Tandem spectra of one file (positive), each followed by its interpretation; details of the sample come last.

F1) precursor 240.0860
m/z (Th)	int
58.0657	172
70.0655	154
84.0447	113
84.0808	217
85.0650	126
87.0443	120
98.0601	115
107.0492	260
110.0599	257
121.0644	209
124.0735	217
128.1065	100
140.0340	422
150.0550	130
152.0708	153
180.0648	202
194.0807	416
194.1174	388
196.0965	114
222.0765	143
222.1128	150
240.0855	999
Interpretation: Likely formula C11H13NO5 ([M+H]+, ion C11H14NO5+). (p = 0.90). Retention time: 28 s.
Peak assignments: 58.0657 = C3H8N+; 70.0655 = C4H8N+; 84.0447 = C4H6NO+; 84.0808 = C5H10N+; 85.0650 = C5H9O+; 87.0443 = C4H7O2+; 98.0601 = C5H8NO+; 107.0492 = C7H7O+; 110.0599 = C6H8NO+; 121.0644 = C8H9O+; 140.0340 = C6H6NO3+; 150.0550 = C8H8NO2+; 152.0708 = C8H10NO2+; 180.0648 = C9H10NO3+; 194.0807 = C10H12NO3+; 196.0965 = C10H14NO3+; 222.0765 = C11H12NO4+; 240.0855 = precursor

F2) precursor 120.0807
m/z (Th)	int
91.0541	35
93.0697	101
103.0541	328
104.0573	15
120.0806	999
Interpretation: The ion is C8H10N+. (p = 1.00). Retention time: 29 s.
Peak assignments: 91.0541 = C7H7+; 93.0697 = C7H9+; 103.0541 = C8H7+; 120.0806 = precursor

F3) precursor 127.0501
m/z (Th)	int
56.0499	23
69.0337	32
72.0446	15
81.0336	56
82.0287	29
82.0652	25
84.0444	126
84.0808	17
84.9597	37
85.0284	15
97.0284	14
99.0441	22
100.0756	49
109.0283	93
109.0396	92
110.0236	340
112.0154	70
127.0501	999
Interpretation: [M+H]+ of C5H6N2O2. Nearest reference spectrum Thymine, c1(C)cnc(O)nc1O; the fit is partial, so an isomer is as likely. Compound class: Organoheterocyclic compounds / Diazines. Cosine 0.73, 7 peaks. Retention time: 29 s.
Peak assignments: 56.0499 = C3H6N+; 82.0287 = C4H4NO+; 84.0444 = C4H6NO+; 109.0396 = C5H5N2O+; 110.0236 = C5H4NO2+; 127.0501 = precursor

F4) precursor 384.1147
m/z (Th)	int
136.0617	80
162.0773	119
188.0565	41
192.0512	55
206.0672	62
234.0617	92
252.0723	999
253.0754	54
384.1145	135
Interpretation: [M+H]+, C14H17N5O8, O=C(O)CC(Nc1ncnc2c1ncn2C1OC(CO)C(O)C1O)C(=O)O, S-N6-succinyladenosine [level 2] A positional isomer or stereoisomer could give the same spectrum. Compound class: Nucleosides, nucleotides, and analogues / Purine nucleosides. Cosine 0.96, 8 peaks. Retention time: 35 s.
Peak assignments: 136.0617 = C5H6N5+ protonated adenine; 162.0773 = C7H8N5+; 188.0565 = C8H6N5O+; 206.0672 = C8H8N5O2+; 252.0723 = C9H10N5O4+ (*n1cnc2c(NC(CC(=O)O)C(=O)O)ncnc21); 384.1145 = precursor

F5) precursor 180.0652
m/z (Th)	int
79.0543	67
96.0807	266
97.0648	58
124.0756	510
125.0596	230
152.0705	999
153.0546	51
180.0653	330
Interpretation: The ion is C9H10NO3+. (p = 0.98). Retention time: 35 s.
Peak assignments: 79.0543 = C6H7+; 96.0807 = C6H10N+; 97.0648 = C6H9O+; 124.0756 = C7H10NO+; 125.0596 = C7H9O2+; 152.0705 = C8H10NO2+; 153.0546 = C8H9O3+; 180.0653 = precursor

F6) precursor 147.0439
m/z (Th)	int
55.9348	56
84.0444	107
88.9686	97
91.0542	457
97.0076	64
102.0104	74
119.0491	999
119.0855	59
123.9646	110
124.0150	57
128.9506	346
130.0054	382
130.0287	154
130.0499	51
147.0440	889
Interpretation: The ion is C9H7O2+. (p = 1.00). Retention time: 38 s.
Peak assignments: 91.0542 = C7H7+; 119.0491 = C8H7O+; 147.0440 = precursor

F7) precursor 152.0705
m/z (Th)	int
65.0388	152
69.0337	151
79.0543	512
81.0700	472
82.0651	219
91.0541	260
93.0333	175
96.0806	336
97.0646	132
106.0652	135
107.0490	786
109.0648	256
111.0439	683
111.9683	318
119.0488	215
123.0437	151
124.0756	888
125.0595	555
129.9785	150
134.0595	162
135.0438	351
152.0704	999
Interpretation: The ion is C8H10NO2+. (p = 0.99). Retention time: 39 s.
Peak assignments: 65.0388 = C5H5+; 69.0337 = C4H5O+; 79.0543 = C6H7+; 81.0700 = C6H9+; 82.0651 = C5H8N+; 91.0541 = C7H7+; 93.0333 = C6H5O+; 96.0806 = C6H10N+; 97.0646 = C6H9O+; 106.0652 = C7H8N+; 107.0490 = C7H7O+; 109.0648 = C7H9O+; 111.0439 = C6H7O2+; 123.0437 = C7H7O2+; 124.0756 = C7H10NO+; 125.0595 = C7H9O2+; 134.0595 = C8H8NO+; 135.0438 = C8H7O2+; 152.0704 = precursor

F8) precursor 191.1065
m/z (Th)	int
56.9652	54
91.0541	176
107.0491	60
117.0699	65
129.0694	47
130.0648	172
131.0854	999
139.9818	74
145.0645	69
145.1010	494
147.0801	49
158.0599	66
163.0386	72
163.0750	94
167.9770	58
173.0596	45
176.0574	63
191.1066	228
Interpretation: The ion is C12H15O2+. (p = 1.00). Retention time: 46 s.
Peak assignments: 91.0541 = C7H7+; 107.0491 = C7H7O+; 117.0699 = C9H9+; 129.0694 = C10H9+; 131.0854 = C10H11+; 145.0645 = C10H9O+; 145.1010 = C11H13+; 147.0801 = C10H11O+; 163.0750 = C10H11O2+; 191.1066 = precursor

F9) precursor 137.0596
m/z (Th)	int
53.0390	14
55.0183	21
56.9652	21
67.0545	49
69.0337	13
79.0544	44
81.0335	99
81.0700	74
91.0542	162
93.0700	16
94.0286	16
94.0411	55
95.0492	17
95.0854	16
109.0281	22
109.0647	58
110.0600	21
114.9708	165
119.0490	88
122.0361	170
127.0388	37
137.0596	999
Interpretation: The ion is C8H9O2+. (p = 1.00). Retention time: 47 s.
Peak assignments: 53.0390 = C4H5+; 55.0183 = C3H3O+; 67.0545 = C5H7+; 69.0337 = C4H5O+; 79.0544 = C6H7+; 81.0335 = C5H5O+; 81.0700 = C6H9+; 91.0542 = C7H7+; 93.0700 = C7H9+; 94.0411 = C6H6O+•; 95.0492 = C6H7O+; 109.0281 = C6H5O2+; 109.0647 = C7H9O+; 119.0490 = C8H7O+; 122.0361 = C7H6O2+•; 137.0596 = precursor

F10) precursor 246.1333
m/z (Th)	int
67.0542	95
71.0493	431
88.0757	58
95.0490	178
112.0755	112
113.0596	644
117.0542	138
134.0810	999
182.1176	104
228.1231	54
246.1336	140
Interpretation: Likely formula C11H19NO5 ([M+H]+, ion C11H20NO5+). (p = 0.97). Retention time: 57 s.
Candidates for C11H19NO5 [M+H]+, with the chance of each: 16% CC(=CC(=O)NCCCC(O)C(=O)O)CCO (in silico); 84% not listed
Peak assignments: 67.0542 = C5H7+; 71.0493 = C4H7O+; 88.0757 = C4H10NO+; 95.0490 = C6H7O+; 112.0755 = C6H10NO+; 113.0596 = C6H9O2+; 117.0542 = C5H9O3+; 134.0810 = C5H12NO3+; 182.1176 = C10H16NO2+; 228.1231 = C11H18NO4+; 246.1336 = precursor

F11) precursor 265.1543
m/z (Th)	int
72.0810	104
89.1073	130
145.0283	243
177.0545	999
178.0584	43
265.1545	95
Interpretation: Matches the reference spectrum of Feruloylputrescine. Formula C14H20N2O3, ion [M+H]+, structure COc1cc(C=CC(=O)NCCCCN)ccc1O. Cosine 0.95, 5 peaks. Retention time: 59 s.
Peak assignments: 72.0810 = C4H10N+ (*CCCCN); 89.1073 = C4H13N2+ (*NCCCCN); 145.0283 = C9H5O2+; 177.0545 = C10H9O3+ feruloyl acylium; 265.1545 = precursor

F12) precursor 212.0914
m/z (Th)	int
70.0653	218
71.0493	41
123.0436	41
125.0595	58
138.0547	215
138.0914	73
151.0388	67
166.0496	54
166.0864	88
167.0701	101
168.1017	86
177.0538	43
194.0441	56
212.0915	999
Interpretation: The ion is C10H14NO4+. (p = 0.99). Retention time: 59 s.
Peak assignments: 70.0653 = C4H8N+; 71.0493 = C4H7O+; 123.0436 = C7H7O2+; 125.0595 = C7H9O2+; 138.0547 = C7H8NO2+; 138.0914 = C8H12NO+; 151.0388 = C8H7O3+; 166.0496 = C8H8NO3+; 166.0864 = C9H12NO2+; 167.0701 = C9H11O3+; 168.1017 = C9H14NO2+; 177.0538 = C10H9O3+; 212.0915 = precursor

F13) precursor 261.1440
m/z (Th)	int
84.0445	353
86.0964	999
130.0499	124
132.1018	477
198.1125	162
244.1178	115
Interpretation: Neutral formula C11H20N2O5 ([M+H]+); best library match gamma-Glutamylleucine, SMILES CC(C)CC(NC(=O)CCC(N)C(=O)O)C(=O)O. A positional isomer or stereoisomer could give the same spectrum. Compound class: Organic acids and derivatives / Carboxylic acids and derivatives. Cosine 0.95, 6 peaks. Retention time: 60 s.
Peak assignments: 84.0445 = C4H6NO+; 86.0964 = C5H12N+; 130.0499 = C5H8NO3+; 132.1018 = C6H14NO2+; 198.1125 = C10H16NO3+; 244.1178 = C11H18NO5+

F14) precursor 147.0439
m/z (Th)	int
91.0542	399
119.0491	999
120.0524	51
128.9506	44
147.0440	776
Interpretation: The ion is C9H7O2+. Possibly formed in the source. (p = 1.00). Retention time: 70 s.
Peak assignments: 91.0542 = C7H7+; 119.0491 = C8H7O+; 147.0440 = precursor

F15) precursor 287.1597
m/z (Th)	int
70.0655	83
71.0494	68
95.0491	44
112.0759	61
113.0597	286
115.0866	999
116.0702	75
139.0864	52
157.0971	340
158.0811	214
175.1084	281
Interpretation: Likely formula C13H22N2O5 ([M+H]+, ion C13H23N2O5+). Likely class: Carboxylic acids and derivatives. (p = 0.98). Retention time: 74 s.
Candidates for C13H22N2O5 [M+H]+, with the chance of each: 16% CC(=O)NC(CCCNC(=O)C=C(C)CCO)C(=O)O (in silico); 3% CC(=O)CCCC(=O)NCCCC(NC(C)=O)C(=O)O (in silico); 81% not listed
Peak assignments: 70.0655 = C4H8N+; 71.0494 = C4H7O+; 95.0491 = C6H7O+; 112.0759 = C6H10NO+; 113.0597 = C6H9O2+; 115.0866 = C5H11N2O+; 116.0702 = C5H10NO2+; 139.0864 = C7H11N2O+; 157.0971 = C7H13N2O2+; 158.0811 = C7H12NO3+; 175.1084 = C7H15N2O3+

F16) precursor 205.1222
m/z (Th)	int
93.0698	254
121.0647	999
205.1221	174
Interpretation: The ion is C13H17O2+. (p = 1.00). Retention time: 83 s.
Peak assignments: 93.0698 = C7H9+; 121.0647 = C8H9O+; 205.1221 = precursor

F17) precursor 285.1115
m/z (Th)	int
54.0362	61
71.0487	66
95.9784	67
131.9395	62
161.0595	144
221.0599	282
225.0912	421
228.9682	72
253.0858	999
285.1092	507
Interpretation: Not annotated. Retention time: 109 s.

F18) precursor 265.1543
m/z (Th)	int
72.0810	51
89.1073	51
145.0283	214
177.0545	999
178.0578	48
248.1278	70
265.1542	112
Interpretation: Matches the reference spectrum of Feruloylputrescine. Formula C14H20N2O3, ion [M+H]+, structure COc1cc(C=CC(=O)NCCCCN)ccc1O. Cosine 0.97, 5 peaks. Retention time: 117 s.
Peak assignments: 72.0810 = C4H10N+ (*CCCCN); 89.1073 = C4H13N2+ (*NCCCCN); 145.0283 = C9H5O2+; 177.0545 = C10H9O3+ feruloyl acylium; 248.1278 = C14H18NO3+; 265.1542 = precursor

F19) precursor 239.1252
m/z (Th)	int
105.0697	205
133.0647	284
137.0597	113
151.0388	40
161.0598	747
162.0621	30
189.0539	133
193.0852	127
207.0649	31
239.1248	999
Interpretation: Unassigned. Retention time: 129 s.

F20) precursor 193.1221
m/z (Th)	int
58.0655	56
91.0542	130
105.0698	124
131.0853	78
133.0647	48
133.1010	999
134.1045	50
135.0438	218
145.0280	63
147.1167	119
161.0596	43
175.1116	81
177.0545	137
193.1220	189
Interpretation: The ion is C12H17O2+. (p = 1.00). Retention time: 131 s.
Candidates for C12H16O2 [M+H]+, with the chance of each: 22% CC(=O)OC1CC2CC1C1CC=CC21; 6% C=C(C)C1C=CC2(C)OC(=O)CC2C1; 72% not listed
Peak assignments: 91.0542 = C7H7+; 105.0698 = C8H9+; 131.0853 = C10H11+; 133.0647 = C9H9O+; 133.1010 = C10H13+; 135.0438 = C8H7O2+; 147.1167 = C11H15+; 175.1116 = C12H15O+; 193.1220 = precursor

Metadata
Source given for the study: C57BL/6N
Instrument: Q Exactive
Sample: time: pre sleep deprivation; latitude and longitude as deposited: 42.06 N, 87.67 W; material: rodent bedding; extract: methanol-water (1:1); method: C18 reverse phase, positive mode, Q Exactive
Data set: ONR Primary - Stool
